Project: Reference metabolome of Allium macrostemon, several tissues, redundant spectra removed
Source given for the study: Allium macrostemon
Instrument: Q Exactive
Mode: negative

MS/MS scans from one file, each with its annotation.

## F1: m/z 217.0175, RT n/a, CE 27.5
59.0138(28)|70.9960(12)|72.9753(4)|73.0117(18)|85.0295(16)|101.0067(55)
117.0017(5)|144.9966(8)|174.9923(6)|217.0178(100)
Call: Composition C8H9O5S-; not identified further. Estimated probability 0.98.
Annotated peaks: 59.0138 C2H3O2-; 70.9960 C3H3S-; 72.9753 C2HOS-; 73.0117 C3H5S-; 85.0295 C4H5O2-; 101.0067 C4H5OS-; 117.0017 C4H5O2S-; 144.9966 C5H5O3S-; 217.0178 precursor

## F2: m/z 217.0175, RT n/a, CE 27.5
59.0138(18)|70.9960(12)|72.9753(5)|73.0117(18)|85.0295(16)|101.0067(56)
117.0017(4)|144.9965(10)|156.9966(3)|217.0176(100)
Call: Composition C8H9O5S-; not identified further. Estimated probability 0.98.
Annotated peaks: 59.0138 C2H3O2-; 70.9960 C3H3S-; 72.9753 C2HOS-; 73.0117 C3H5S-; 85.0295 C4H5O2-; 101.0067 C4H5OS-; 117.0017 C4H5O2S-; 144.9965 C5H5O3S-; 156.9966 C6H5O3S-; 217.0176 precursor

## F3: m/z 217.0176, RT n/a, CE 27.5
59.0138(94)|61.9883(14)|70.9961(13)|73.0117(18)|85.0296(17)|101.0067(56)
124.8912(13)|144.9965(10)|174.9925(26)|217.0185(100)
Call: Composition C8H9O5S-; not identified further. Estimated probability 0.98.
Annotated peaks: 59.0138 C2H3O2-; 70.9961 C3H3S-; 73.0117 C3H5S-; 85.0296 C4H5O2-; 101.0067 C4H5OS-; 144.9965 C5H5O3S-; 217.0185 precursor

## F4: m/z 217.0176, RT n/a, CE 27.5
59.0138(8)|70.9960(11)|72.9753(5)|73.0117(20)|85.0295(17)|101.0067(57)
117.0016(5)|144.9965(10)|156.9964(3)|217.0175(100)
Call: Composition C8H9O5S-; not identified further. Estimated probability 0.98.
Annotated peaks: 59.0138 C2H3O2-; 70.9960 C3H3S-; 72.9753 C2HOS-; 73.0117 C3H5S-; 85.0295 C4H5O2-; 101.0067 C4H5OS-; 117.0016 C4H5O2S-; 144.9965 C5H5O3S-; 156.9964 C6H5O3S-; 217.0175 precursor

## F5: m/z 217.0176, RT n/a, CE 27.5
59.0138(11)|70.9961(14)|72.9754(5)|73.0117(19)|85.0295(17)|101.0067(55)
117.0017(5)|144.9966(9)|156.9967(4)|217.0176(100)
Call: Composition C8H9O5S-; not identified further. Estimated probability 0.98.
Annotated peaks: 59.0138 C2H3O2-; 70.9961 C3H3S-; 72.9754 C2HOS-; 73.0117 C3H5S-; 85.0295 C4H5O2-; 101.0067 C4H5OS-; 117.0017 C4H5O2S-; 144.9966 C5H5O3S-; 156.9967 C6H5O3S-; 217.0176 precursor

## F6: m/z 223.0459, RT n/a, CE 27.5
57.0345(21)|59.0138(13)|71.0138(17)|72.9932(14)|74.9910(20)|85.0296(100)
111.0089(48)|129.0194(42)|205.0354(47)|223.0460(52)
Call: Likely formula C7H12O8 ([M-H]-, ion C7H11O8-). Class: Organooxygen compounds. Estimated probability 0.99.
Structure candidates for C7H12O8 [M-H]-, most likely first: 2,3,5-trihydroxy-4-methoxyhexanedioic acid, COC(C(O)C(=O)O)C(O)C(O)C(=O)O: 0.40; 2,3,5,6-tetrahydroxyheptanedioic acid, O=C(O)C(O)C(O)CC(O)C(O)C(=O)O: 0.05; 2,3,4,5-tetrahydroxy-3-methylhexanedioic acid, CC(O)(C(O)C(=O)O)C(O)C(O)C(=O)O: 0.04; 2,3,4,5-tetrahydroxy-2-methylhexanedioic acid, CC(O)(C(=O)O)C(O)C(O)C(O)C(=O)O: 0.03; other: 0.48
Annotated peaks: 57.0345 C3H5O-; 59.0138 C2H3O2-; 71.0138 C3H3O2-; 72.9932 C2HO3-; 85.0296 C4H5O2-; 111.0089 C5H3O3-; 129.0194 C5H5O4-; 205.0354 C7H9O7-; 223.0460 precursor

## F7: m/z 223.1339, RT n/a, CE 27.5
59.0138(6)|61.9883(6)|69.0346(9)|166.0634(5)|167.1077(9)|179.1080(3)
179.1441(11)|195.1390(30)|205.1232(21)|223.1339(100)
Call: Composition C13H19O3-; not identified further. Class: Fatty Acyls. Estimated probability 1.00.
Annotated peaks: 59.0138 C2H3O2-; 69.0346 C4H5O-; 166.0634 C9H10O3-•; 167.1077 C10H15O2-; 179.1080 C11H15O2-; 179.1441 C12H19O-; 195.1390 C12H19O2-; 205.1232 C13H17O2-; 223.1339 precursor

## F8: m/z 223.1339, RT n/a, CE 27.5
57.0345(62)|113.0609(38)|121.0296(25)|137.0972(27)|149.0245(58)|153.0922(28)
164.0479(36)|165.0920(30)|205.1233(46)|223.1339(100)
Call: Composition C13H19O3-; not identified further. Estimated probability 1.00.
Annotated peaks: 57.0345 C3H5O-; 113.0609 C6H9O2-; 121.0296 C7H5O2-; 137.0972 C9H13O-; 153.0922 C9H13O2-; 165.0920 C10H13O2-; 205.1233 C13H17O2-; 223.1339 precursor

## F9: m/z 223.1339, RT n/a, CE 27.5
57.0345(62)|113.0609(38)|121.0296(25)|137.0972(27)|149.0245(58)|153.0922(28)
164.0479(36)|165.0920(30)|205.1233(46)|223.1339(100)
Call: Composition C13H19O3-; not identified further. Estimated probability 1.00.
Annotated peaks: 57.0345 C3H5O-; 113.0609 C6H9O2-; 121.0296 C7H5O2-; 137.0972 C9H13O-; 153.0922 C9H13O2-; 165.0920 C10H13O2-; 205.1233 C13H17O2-; 223.1339 precursor

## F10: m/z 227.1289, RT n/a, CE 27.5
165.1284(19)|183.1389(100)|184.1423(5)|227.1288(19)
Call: Composition C12H19O4-; not identified further. Class: Fatty Acyls. Estimated probability 1.00.
Annotated peaks: 165.1284 C11H17O-; 183.1389 C11H19O2-; 227.1288 precursor

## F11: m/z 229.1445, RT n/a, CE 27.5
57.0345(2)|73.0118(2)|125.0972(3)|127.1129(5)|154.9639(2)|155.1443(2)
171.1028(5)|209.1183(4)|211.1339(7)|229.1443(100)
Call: Composition C12H21O4-; not identified further. Estimated probability 1.00.
Annotated peaks: 57.0345 C3H5O-; 125.0972 C8H13O-; 127.1129 C8H15O-; 155.1443 C10H19O-; 171.1028 C9H15O3-; 211.1339 C12H19O3-; 229.1443 precursor

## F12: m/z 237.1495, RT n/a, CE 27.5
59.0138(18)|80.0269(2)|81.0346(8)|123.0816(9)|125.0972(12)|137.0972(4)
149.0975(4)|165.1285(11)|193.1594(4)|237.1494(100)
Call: Composition C14H21O3-; not identified further. Estimated probability 1.00.
Annotated peaks: 59.0138 C2H3O2-; 80.0269 C5H4O-•; 81.0346 C5H5O-; 123.0816 C8H11O-; 125.0972 C8H13O-; 137.0972 C9H13O-; 149.0975 C10H13O-; 165.1285 C11H17O-; 193.1594 C13H21O-; 237.1494 precursor

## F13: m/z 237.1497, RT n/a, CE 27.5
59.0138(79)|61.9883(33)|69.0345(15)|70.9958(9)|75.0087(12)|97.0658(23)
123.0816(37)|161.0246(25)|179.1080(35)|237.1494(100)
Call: Composition C14H21O3-; not identified further. Estimated probability 1.00.
Annotated peaks: 59.0138 C2H3O2-; 69.0345 C4H5O-; 75.0087 C2H3O3-; 97.0658 C6H9O-; 123.0816 C8H11O-; 179.1080 C11H15O2-; 237.1494 precursor

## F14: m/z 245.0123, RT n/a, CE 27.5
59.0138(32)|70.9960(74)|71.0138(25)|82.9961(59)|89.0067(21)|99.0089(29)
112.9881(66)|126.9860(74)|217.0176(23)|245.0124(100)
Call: Best ion formula, uncertain: C9H9O6S-. Estimated probability 0.81.
Annotated peaks: 59.0138 C2H3O2-; 70.9960 C3H3S-; 71.0138 C3H3O2-; 82.9961 C4H3S-; 89.0067 C3H5OS-; 99.0089 C4H3O3-; 112.9881 C4HO4-; 126.9860 C5H3O2S-; 217.0176 C8H9O5S-; 245.0124 precursor

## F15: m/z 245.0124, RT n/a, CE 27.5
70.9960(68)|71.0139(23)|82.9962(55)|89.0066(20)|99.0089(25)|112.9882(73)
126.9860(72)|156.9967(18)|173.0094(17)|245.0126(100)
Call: Best ion formula, uncertain: C9H9O6S-. Estimated probability 0.81.
Annotated peaks: 70.9960 C3H3S-; 71.0139 C3H3O2-; 82.9962 C4H3S-; 89.0066 C3H5OS-; 99.0089 C4H3O3-; 112.9882 C4HO4-; 126.9860 C5H3O2S-; 156.9967 C6H5O3S-; 173.0094 C6H5O6-; 245.0126 precursor

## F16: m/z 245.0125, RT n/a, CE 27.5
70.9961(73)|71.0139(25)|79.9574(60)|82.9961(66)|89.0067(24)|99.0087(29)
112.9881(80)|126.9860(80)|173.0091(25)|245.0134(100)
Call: Best ion formula, uncertain: C9H9O6S-. Estimated probability 0.81.
Annotated peaks: 70.9961 C3H3S-; 71.0139 C3H3O2-; 82.9961 C4H3S-; 89.0067 C3H5OS-; 99.0087 C4H3O3-; 112.9881 C4HO4-; 126.9860 C5H3O2S-; 173.0091 C6H5O6-; 245.0134 precursor

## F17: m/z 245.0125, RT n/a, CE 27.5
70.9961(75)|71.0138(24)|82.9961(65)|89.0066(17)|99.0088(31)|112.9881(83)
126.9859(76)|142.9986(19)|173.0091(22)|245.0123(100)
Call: Best ion formula, uncertain: C9H9O6S-. Estimated probability 0.81.
Annotated peaks: 70.9961 C3H3S-; 71.0138 C3H3O2-; 82.9961 C4H3S-; 89.0066 C3H5OS-; 99.0088 C4H3O3-; 112.9881 C4HO4-; 126.9859 C5H3O2S-; 142.9986 C5H3O5-; 173.0091 C6H5O6-; 245.0123 precursor

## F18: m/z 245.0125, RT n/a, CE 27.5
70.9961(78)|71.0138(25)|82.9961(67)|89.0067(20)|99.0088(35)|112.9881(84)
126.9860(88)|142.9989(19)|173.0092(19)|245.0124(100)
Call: Best ion formula, uncertain: C9H9O6S-. Estimated probability 0.81.
Annotated peaks: 70.9961 C3H3S-; 71.0138 C3H3O2-; 82.9961 C4H3S-; 89.0067 C3H5OS-; 99.0088 C4H3O3-; 112.9881 C4HO4-; 126.9860 C5H3O2S-; 142.9989 C5H3O5-; 173.0092 C6H5O6-; 245.0124 precursor

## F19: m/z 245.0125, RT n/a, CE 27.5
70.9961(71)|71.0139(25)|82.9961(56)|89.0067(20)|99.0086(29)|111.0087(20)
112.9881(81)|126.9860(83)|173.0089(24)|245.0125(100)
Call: Best ion formula, uncertain: C9H9O6S-. Estimated probability 0.81.
Annotated peaks: 70.9961 C3H3S-; 71.0139 C3H3O2-; 82.9961 C4H3S-; 89.0067 C3H5OS-; 99.0086 C4H3O3-; 111.0087 C5H3O3-; 112.9881 C4HO4-; 126.9860 C5H3O2S-; 173.0089 C6H5O6-; 245.0125 precursor

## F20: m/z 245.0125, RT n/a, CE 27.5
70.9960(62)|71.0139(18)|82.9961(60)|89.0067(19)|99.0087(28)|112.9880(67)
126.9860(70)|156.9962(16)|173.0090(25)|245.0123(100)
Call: Best ion formula, uncertain: C9H9O6S-. Estimated probability 0.81.
Annotated peaks: 70.9960 C3H3S-; 71.0139 C3H3O2-; 82.9961 C4H3S-; 89.0067 C3H5OS-; 99.0087 C4H3O3-; 112.9880 C4HO4-; 126.9860 C5H3O2S-; 156.9962 C6H5O3S-; 173.0090 C6H5O6-; 245.0123 precursor

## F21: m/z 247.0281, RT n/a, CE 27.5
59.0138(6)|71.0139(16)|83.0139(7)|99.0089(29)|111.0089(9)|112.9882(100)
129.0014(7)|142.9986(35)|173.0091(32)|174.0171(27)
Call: Best ion formula, uncertain: C9H11O6S-. Estimated probability 0.51.
Annotated peaks: 59.0138 C2H3O2-; 71.0139 C3H3O2-; 83.0139 C4H3O2-; 99.0089 C4H3O3-; 111.0089 C5H3O3-; 112.9882 C4HO4-; 129.0014 C5H5O2S-; 142.9986 C5H3O5-; 173.0091 C6H5O6-; 174.0171 C6H6O6-•

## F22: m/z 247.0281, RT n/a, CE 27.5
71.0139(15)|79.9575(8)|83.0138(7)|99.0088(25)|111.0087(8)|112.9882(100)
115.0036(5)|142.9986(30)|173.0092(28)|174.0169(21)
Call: Best ion formula, uncertain: C9H11O6S-. Estimated probability 0.51.
Annotated peaks: 71.0139 C3H3O2-; 83.0138 C4H3O2-; 99.0088 C4H3O3-; 111.0087 C5H3O3-; 112.9882 C4HO4-; 115.0036 C4H3O4-; 142.9986 C5H3O5-; 173.0092 C6H5O6-; 174.0169 C6H6O6-•

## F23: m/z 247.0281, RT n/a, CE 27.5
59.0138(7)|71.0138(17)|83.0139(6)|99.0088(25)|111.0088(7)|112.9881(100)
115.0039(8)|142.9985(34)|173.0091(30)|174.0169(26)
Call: Best ion formula, uncertain: C9H11O6S-. Estimated probability 0.51.
Annotated peaks: 59.0138 C2H3O2-; 71.0138 C3H3O2-; 83.0139 C4H3O2-; 99.0088 C4H3O3-; 111.0088 C5H3O3-; 112.9881 C4HO4-; 115.0039 C4H3O4-; 142.9985 C5H3O5-; 173.0091 C6H5O6-; 174.0169 C6H6O6-•

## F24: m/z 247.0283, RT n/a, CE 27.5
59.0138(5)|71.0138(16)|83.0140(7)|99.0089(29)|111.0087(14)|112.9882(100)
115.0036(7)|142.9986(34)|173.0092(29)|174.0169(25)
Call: Best ion formula, uncertain: C9H11O6S-. Estimated probability 0.51.
Annotated peaks: 59.0138 C2H3O2-; 71.0138 C3H3O2-; 83.0140 C4H3O2-; 99.0089 C4H3O3-; 111.0087 C5H3O3-; 112.9882 C4HO4-; 115.0036 C4H3O4-; 142.9986 C5H3O5-; 173.0092 C6H5O6-; 174.0169 C6H6O6-•

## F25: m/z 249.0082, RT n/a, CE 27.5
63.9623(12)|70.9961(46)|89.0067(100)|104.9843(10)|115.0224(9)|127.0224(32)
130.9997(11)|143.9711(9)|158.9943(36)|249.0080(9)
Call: Composition C9H13O2S3-; not identified further. Estimated probability 0.96.
Annotated peaks: 70.9961 C3H3S-; 89.0067 C3H5OS-; 104.9843 C3H5S2-; 115.0224 C5H7OS-; 127.0224 C6H7OS-; 130.9997 C5H7S2-; 158.9943 C6H7OS2-; 249.0080 precursor

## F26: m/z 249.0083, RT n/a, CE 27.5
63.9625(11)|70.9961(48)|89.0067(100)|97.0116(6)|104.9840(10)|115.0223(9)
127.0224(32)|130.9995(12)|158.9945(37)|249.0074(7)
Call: Composition C9H13O2S3-; not identified further. Estimated probability 0.96.
Annotated peaks: 70.9961 C3H3S-; 89.0067 C3H5OS-; 97.0116 C5H5S-; 104.9840 C3H5S2-; 115.0223 C5H7OS-; 127.0224 C6H7OS-; 130.9995 C5H7S2-; 158.9945 C6H7OS2-; 249.0074 precursor

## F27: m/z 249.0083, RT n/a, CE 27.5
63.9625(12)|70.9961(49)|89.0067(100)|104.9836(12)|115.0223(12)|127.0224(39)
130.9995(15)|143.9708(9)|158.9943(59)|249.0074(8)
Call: Composition C9H13O2S3-; not identified further. Estimated probability 0.96.
Annotated peaks: 70.9961 C3H3S-; 89.0067 C3H5OS-; 104.9836 C3H5S2-; 115.0223 C5H7OS-; 127.0224 C6H7OS-; 130.9995 C5H7S2-; 158.9943 C6H7OS2-; 249.0074 precursor

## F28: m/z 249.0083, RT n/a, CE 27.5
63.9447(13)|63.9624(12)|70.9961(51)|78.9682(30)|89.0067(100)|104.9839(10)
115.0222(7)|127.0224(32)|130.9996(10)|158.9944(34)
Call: Composition C9H13O2S3-; not identified further. Estimated probability 0.96.
Annotated peaks: 70.9961 C3H3S-; 78.9682 CH3S2-; 89.0067 C3H5OS-; 104.9839 C3H5S2-; 115.0222 C5H7OS-; 127.0224 C6H7OS-; 130.9996 C5H7S2-; 158.9944 C6H7OS2-

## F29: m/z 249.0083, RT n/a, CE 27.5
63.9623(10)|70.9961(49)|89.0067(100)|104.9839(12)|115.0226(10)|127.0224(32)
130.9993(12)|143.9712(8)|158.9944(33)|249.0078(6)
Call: Composition C9H13O2S3-; not identified further. Estimated probability 0.96.
Annotated peaks: 70.9961 C3H3S-; 89.0067 C3H5OS-; 104.9839 C3H5S2-; 115.0226 C5H7OS-; 127.0224 C6H7OS-; 130.9993 C5H7S2-; 158.9944 C6H7OS2-; 249.0078 precursor

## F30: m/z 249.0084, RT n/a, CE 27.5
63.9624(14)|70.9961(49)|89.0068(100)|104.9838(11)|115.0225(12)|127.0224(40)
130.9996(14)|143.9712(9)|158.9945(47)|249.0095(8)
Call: Composition C9H13O2S3-; not identified further. Estimated probability 0.96.
Annotated peaks: 70.9961 C3H3S-; 89.0068 C3H5OS-; 104.9838 C3H5S2-; 115.0225 C5H7OS-; 127.0224 C6H7OS-; 130.9996 C5H7S2-; 158.9945 C6H7OS2-; 249.0095 precursor

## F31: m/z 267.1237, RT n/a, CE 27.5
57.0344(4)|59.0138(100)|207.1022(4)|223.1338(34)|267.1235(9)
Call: Likely formula C14H20O5 ([M-H]-, ion C14H19O5-). Estimated probability 0.98.
Annotated peaks: 57.0344 C3H5O-; 59.0138 C2H3O2-; 207.1022 C12H15O3-; 223.1338 C13H19O3-; 267.1235 precursor

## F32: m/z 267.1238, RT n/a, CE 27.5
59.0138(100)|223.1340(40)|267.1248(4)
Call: Likely formula C14H20O5 ([M-H]-, ion C14H19O5-). Estimated probability 0.98.
Annotated peaks: 59.0138 C2H3O2-; 223.1340 C13H19O3-; 267.1248 precursor

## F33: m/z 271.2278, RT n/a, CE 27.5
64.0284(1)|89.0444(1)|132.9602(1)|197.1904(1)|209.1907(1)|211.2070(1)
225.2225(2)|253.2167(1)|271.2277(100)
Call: Composition C16H31O3-; not identified further. Class: Fatty Acyls. Estimated probability 1.00.
Annotated peaks: 197.1904 C13H25O-; 209.1907 C14H25O-; 211.2070 C14H27O-; 225.2225 C15H29O-; 271.2277 precursor

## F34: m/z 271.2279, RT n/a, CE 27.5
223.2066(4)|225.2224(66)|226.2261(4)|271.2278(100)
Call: Composition C16H31O3-; not identified further. Class: Fatty Acyls. Estimated probability 1.00.
Annotated peaks: 223.2066 C15H27O-; 225.2224 C15H29O-; 271.2278 precursor

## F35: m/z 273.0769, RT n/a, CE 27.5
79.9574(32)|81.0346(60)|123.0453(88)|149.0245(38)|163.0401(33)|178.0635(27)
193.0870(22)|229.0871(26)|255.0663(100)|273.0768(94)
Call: Composition C15H13O5-; not identified further. Class: Stilbenes. Estimated probability 1.00.
Annotated peaks: 81.0346 C5H5O-; 123.0453 C7H7O2-; 149.0245 C8H5O3-; 163.0401 C9H7O3-; 178.0635 C10H10O3-•; 229.0871 C14H13O3-; 255.0663 C15H11O4-; 273.0768 precursor

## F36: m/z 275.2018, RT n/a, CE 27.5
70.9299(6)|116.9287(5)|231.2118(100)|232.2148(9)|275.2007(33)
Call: Likely formula C18H28O2 ([M-H]-, ion C18H27O2-). Class: Fatty Acyls. Estimated probability 0.99.
Annotated peaks: 231.2118 C17H27-; 275.2007 precursor

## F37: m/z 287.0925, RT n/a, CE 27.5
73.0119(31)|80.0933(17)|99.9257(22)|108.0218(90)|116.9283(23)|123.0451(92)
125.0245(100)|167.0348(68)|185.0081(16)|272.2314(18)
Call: Likely formula C16H16O5 ([M-H]-, ion C16H15O5-). Estimated probability 0.93.
Annotated peaks: 108.0218 C6H4O2-•; 123.0451 C7H7O2-; 125.0245 C6H5O3-; 167.0348 C8H7O4-

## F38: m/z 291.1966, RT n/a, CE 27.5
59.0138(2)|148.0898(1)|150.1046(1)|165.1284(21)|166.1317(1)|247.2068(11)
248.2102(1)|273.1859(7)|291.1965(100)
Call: Likely formula C18H28O3 ([M-H]-, ion C18H27O3-). Class: Fatty Acyls. Estimated probability 0.99.
Structure candidates for C18H28O3 [M-H]-, most likely first: 8-[3-oxo-2-[(E)-pent-2-enyl]cyclopenten-1-yl]octanoic acid, CCC=CCC1=C(CCCCCCCC(=O)O)CCC1=O: 0.28; 10-OPDA, CCC=CCC1C=CC(=O)C1CCCCCCCC(=O)O: 0.12; CCCCC=CC1CCC(=O)C1CC=CCCCC(=O)O: 0.04; other: 0.56
Annotated peaks: 59.0138 C2H3O2-; 165.1284 C11H17O-; 247.2068 C17H27O-; 273.1859 C18H25O2-; 291.1965 precursor
